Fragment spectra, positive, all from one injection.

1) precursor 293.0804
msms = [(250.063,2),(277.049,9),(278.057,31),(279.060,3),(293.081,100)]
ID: karanjin, C18H12O4, [M+H]+, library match (level 2). SMILES COc1c(-c2ccccc2)oc2c(ccc3occc32)c1=O. Class: Flavonoids. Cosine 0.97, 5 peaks. Eluted at 610 s.
Annotated peaks: 277.049 C17H9O4+; 278.057 C17H10O4+•; 293.081 C18H13O4+ precursor

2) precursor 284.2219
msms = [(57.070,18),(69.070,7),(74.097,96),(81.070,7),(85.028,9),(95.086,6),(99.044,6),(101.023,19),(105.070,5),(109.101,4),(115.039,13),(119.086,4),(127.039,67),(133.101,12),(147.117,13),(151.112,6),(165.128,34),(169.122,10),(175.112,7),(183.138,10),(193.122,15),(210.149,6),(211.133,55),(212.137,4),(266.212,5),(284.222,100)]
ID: Ion formula C16H30NO3+; adduct and structure open. (p = 0.99). Eluted at 610 s.
Annotated peaks: 57.070 C4H9+; 69.070 C5H9+; 74.097 C4H12N+; 81.070 C6H9+; 85.028 C4H5O2+; 95.086 C7H11+; 99.044 C5H7O2+; 101.023 C4H5O3+; 105.070 C8H9+; 109.101 C8H13+; 115.039 C5H7O3+; 119.086 C9H11+; 127.039 C6H7O3+; 133.101 C10H13+; 147.117 C11H15+; 151.112 C10H15O+; 165.128 C11H17O+; 169.122 C10H17O2+; 183.138 C11H19O2+; 210.149 C12H20NO2+; 211.133 C12H19O3+; 266.212 C16H28NO2+; 284.222 C16H30NO3+ precursor

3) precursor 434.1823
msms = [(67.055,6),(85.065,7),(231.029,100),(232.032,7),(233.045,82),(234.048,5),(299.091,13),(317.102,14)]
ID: C22H28NO8+; most likely C22H24O8 as [M+NH4]+. No structure assigned. Likely class: Coumarins and derivatives. (p = 0.99). Eluted at 610 s.
Annotated peaks: 67.055 C5H7+; 85.065 C5H9O+; 231.029 C12H7O5+; 233.045 C12H9O5+; 299.091 C17H15O5+; 317.102 C17H17O6+

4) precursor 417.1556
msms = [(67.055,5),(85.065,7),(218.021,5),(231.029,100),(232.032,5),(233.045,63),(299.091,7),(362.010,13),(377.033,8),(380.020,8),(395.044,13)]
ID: C22H25O8+; most likely C22H24O8 as [M+H]+. No structure assigned. Likely class: Coumarins and derivatives. (p = 0.78). Eluted at 611 s.
Chance of each structure for C22H24O8 [M+H]+: CC=C(C)C(=O)OC(C)(C)C(O)COc1c2occc2c(OC)c2ccc(=O)oc12 (in silico), p=5%; 7H-Furo[3,2-g][1]benzopyran, 2-butenoic acid deriv., CC=C(C)C(=O)OC(COc1c2ccoc2c(OC)c2oc(=O)ccc12)C(C)(C)O, p=5%; CC=C(C)C(=O)OC(COc1c2occc2c(OC)c2ccc(=O)oc12)C(C)(C)O, p=4%; other, p=86%
Annotated peaks: 67.055 C5H7+; 85.065 C5H9O+; 231.029 C12H7O5+; 233.045 C12H9O5+; 299.091 C17H15O5+

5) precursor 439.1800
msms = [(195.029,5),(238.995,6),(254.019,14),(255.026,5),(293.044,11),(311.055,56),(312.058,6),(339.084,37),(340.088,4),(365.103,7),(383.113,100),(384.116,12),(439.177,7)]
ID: No annotation. Eluted at 612 s.

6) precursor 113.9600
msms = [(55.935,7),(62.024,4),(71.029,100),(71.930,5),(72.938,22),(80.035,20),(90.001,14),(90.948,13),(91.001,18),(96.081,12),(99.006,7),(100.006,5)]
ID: No annotation. Eluted at 613 s.

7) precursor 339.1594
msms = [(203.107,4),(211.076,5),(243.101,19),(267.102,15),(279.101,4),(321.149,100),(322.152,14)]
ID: Ion formula C21H23O4+; adduct and structure open. Likely class: Stilbenes. (p = 1.00). Eluted at 618 s.
Annotated peaks: 203.107 C13H15O2+; 211.076 C14H11O2+; 243.101 C15H15O3+; 267.102 C17H15O3+; 279.101 C18H15O3+; 321.149 C21H21O3+

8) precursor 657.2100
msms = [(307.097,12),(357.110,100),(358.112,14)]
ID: Not annotated. Eluted at 620 s.

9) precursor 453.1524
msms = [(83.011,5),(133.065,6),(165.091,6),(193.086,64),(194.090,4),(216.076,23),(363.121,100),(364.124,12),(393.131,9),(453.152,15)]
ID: C23H26NaO8+; most likely C23H26O8 as [M+Na]+. No structure assigned. Likely class: Benzene and substituted derivatives. (p = 0.96). Eluted at 620 s.
Chance of each structure for C23H26O8 [M+Na]+: C=CCc1cc(OC)c(OC(CO)C(OC(C)=O)c2ccc3c(c2)OCO3)c(OC)c1 (in silico), p=9%; C=CCc1cc(OC)c(OC(C)C(OC(C)=O)c2cc(O)c3c(c2)OCO3)c(OC)c1 (in silico), p=4%; C=CCc1cc(OC)c(OC(C)C(OC(C)=O)c2cc3c(cc2O)OCO3)c(OC)c1 (in silico), p=3%; other, p=84%
Annotated peaks: 83.011 C2H4NaO2+; 133.065 C9H9O+; 165.091 C10H13O2+; 193.086 C11H13O3+; 216.076 C11H13NaO3+•; 363.121 C20H20NaO5+; 393.131 C21H22NaO6+; 453.152 C23H26NaO8+ precursor

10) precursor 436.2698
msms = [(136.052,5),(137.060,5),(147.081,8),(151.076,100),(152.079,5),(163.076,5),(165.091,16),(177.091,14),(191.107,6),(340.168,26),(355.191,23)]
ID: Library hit: 4-[(2R,3R)-3-[(3,4-dimethoxyphenyl)methyl]-4-methoxy-2-(methoxymethyl)butyl]-1,2-dimethoxybenzene; C24H34O6; [M+NH4]+; COCC(Cc1ccc(OC)c(OC)c1)C(COC)Cc1ccc(OC)c(OC)c1. (Dibenzylbutane lignans). Eluted at 627 s.
Annotated peaks: 137.060 C8H9O2+ from *c1ccc(OC)c(OC)c1; 147.081 C10H11O+; 151.076 C9H11O2+ from *Cc1ccc(OC)c(OC)c1; 163.076 C10H11O2+; 165.091 C10H13O2+; 177.091 C11H13O2+; 191.107 C12H15O2+; 340.168 C21H24O4+•; 355.191 C22H27O4+

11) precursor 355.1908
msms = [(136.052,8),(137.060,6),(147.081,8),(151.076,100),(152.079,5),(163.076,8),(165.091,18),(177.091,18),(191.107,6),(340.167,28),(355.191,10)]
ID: Ion formula C22H27O4+; adduct and structure open. (p = 0.99). Eluted at 627 s.
Annotated peaks: 137.060 C8H9O2+; 147.081 C10H11O+; 151.076 C9H11O2+; 163.076 C10H11O2+; 165.091 C10H13O2+; 177.091 C11H13O2+; 191.107 C12H15O2+; 340.167 C21H24O4+•; 355.191 C22H27O4+ precursor

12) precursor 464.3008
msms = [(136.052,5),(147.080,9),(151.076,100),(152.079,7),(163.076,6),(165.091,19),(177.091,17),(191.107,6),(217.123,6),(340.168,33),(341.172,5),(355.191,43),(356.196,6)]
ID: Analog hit: 4-[(2R,3R)-3-[(3,4-dimethoxyphenyl)methyl]-4-methoxy-2-(methoxymethyl)butyl]-1,2-dimethoxybenzene | COCC(Cc1ccc(OC)c(OC)c1)C(COC)Cc1ccc(OC)c(OC)c1 | [M+NH4]+ | delta +28.0313 | +C2H4. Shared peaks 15, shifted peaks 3. So [M+NH4]+ of C26H38O6. The formula is firmer than the structure. Eluted at 627 s.
Annotated peaks: 147.080 C10H11O+; 151.076 C9H11O2+; 163.076 C10H11O2+; 165.091 C10H13O2+; 177.091 C11H13O2+; 191.107 C12H15O2+; 217.123 C14H17O2+

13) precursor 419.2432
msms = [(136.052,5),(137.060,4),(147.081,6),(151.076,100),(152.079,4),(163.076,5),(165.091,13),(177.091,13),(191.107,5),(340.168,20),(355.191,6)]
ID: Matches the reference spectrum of 4-[(2R,3R)-3-[(3,4-dimethoxyphenyl)methyl]-4-methoxy-2-(methoxymethyl)butyl]-1,2-dimethoxybenzene. Formula C24H34O6, ion [M+H]+, structure COc1cc(CC(COC)C(COC)Cc2ccc(OC)c(OC)c2)ccc1OC. (Dibenzylbutane lignans). Eluted at 628 s.
Annotated peaks: 137.060 C8H9O2+ from *c1ccc(OC)c(OC)c1; 147.081 C10H11O+; 151.076 C9H11O2+ from *Cc1ccc(OC)c(OC)c1; 163.076 C10H11O2+; 165.091 C10H13O2+; 177.091 C11H13O2+; 191.107 C12H15O2+; 340.168 C21H24O4+•; 355.191 C22H27O4+

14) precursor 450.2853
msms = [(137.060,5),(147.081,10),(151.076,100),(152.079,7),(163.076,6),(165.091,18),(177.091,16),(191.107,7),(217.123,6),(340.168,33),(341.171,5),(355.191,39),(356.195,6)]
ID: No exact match. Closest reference: 4-[(2R,3R)-3-[(3,4-dimethoxyphenyl)methyl]-4-methoxy-2-(methoxymethyl)butyl]-1,2-dimethoxybenzene, COCC(Cc1ccc(OC)c(OC)c1)C(COC)Cc1ccc(OC)c(OC)c1 ([M+NH4]+ 436.2694), shifted by +14.0157 (+CH2). 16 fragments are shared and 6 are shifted. That gives C25H36O6 ([M+NH4]+). Reads as one more CH2 (methylated form or homolog). Treat the relationship as a lead only. Eluted at 628 s.
Annotated peaks: 137.060 C8H9O2+; 147.081 C10H11O+; 151.076 C9H11O2+; 163.076 C10H11O2+; 165.091 C10H13O2+; 177.091 C11H13O2+; 191.107 C12H15O2+; 217.123 C14H17O2+; 355.191 C22H27O4+

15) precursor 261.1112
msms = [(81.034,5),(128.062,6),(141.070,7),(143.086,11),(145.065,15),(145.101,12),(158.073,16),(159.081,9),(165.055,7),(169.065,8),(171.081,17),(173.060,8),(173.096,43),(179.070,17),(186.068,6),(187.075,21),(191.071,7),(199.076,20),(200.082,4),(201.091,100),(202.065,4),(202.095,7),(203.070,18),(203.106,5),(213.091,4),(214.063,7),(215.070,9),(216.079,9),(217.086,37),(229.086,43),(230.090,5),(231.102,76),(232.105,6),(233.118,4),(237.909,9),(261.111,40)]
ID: Ion formula C15H17O4+; adduct and structure open. (p = 1.00). Eluted at 630 s.
Chance of each structure: Antrocamphin O, C=C(C)C#Cc1c(C)c(OC)c2c(c1OC)OCO2 as [M+H]+, p=15%; COCOc1cc2c(c(OC)c1C=O)C=CC(C)(C)O2 as [M+H-H2O]+, p=4%; Benzocamphorin B, C=C(C)C#Cc1c(C)c(OC)c(OC)c2c1OCO2 as [M+H]+, p=3%; COCOc1cc(OC)c2c(c1C=O)OC(C)(C)C=C2 as [M+H-H2O]+, p=3%; other, p=75%
Annotated peaks: 81.034 C5H5O+; 141.070 C11H9+; 143.086 C11H11+; 145.065 C10H9O+; 145.101 C11H13+; 158.073 C11H10O+•; 159.081 C11H11O+; 165.055 C9H9O3+; 169.065 C12H9O+; 171.081 C12H11O+; 173.060 C11H9O2+; 173.096 C12H13O+; 179.070 C10H11O3+; 187.075 C12H11O2+; 191.071 C11H11O3+; 199.076 C13H11O2+; 201.091 C13H13O2+; 203.070 C12H11O3+; 213.091 C14H13O2+; 215.070 C13H11O3+; 217.086 C13H13O3+; 229.086 C14H13O3+; 231.102 C14H15O3+; 233.118 C14H17O3+; 261.111 C15H17O4+ precursor

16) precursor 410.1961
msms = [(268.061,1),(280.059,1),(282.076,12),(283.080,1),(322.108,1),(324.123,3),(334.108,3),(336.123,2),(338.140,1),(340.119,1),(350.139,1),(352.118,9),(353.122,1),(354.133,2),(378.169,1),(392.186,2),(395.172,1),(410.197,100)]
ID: C24H28NO5+; most likely C24H27NO5 as [M+H]+. No structure assigned. Likely class: Quinolines and derivatives. (p = 0.98). Eluted at 631 s.
Annotated peaks: 268.061 C15H10NO4+; 282.076 C16H12NO4+; 322.108 C19H16NO4+; 324.123 C19H18NO4+; 336.123 C20H18NO4+; 338.140 C20H20NO4+; 340.119 C19H18NO5+; 350.139 C21H20NO4+; 352.118 C20H18NO5+; 354.133 C20H20NO5+; 378.169 C23H24NO4+; 392.186 C24H26NO4+; 410.197 C24H28NO5+ precursor

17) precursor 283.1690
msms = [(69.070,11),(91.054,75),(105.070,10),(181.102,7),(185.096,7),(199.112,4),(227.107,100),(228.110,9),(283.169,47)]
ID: Level 3: related to the [M+H]+ ion of 3-methoxy-5-(2-phenylethyl)-2-prenylphenol, COc1cc(CCc2ccccc2)cc(O)c1CC=C(C)C, with -CH2 (-14.0157 Da). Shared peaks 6, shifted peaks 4. Likely C19H22O2, observed as [M+H]+. Likely change: one CH2 fewer (demethylated form or lower homolog). The formula is firmer than the structure. Eluted at 631 s.
Annotated peaks: 91.054 C7H7+; 105.070 C8H9+; 181.102 C14H13+; 199.112 C14H15O+; 227.107 C15H15O2+; 283.169 C19H23O2+ precursor

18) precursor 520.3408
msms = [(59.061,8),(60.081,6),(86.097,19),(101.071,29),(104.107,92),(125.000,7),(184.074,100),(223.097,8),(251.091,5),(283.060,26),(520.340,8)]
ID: LPC 18:2, C26H50NO7P, [M+H]+; lysophosphatidylcholine by its class-specific fragments. Eluted at 631 s.
Annotated peaks: 60.081 C3H10N+; 86.097 C5H12N+; 104.107 C5H14NO+; 125.000 C2H6O4P+; 184.074 C5H15NO4P+; 223.097 C12H15O4+; 520.340 C26H51NO7P+ precursor

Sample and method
Acquired on: Q-Exactive plus
Run type: standard
Method: MS1 resolution 17K, TOP4
Dose: concentration level 1
Material: NIH standard mixture
Project: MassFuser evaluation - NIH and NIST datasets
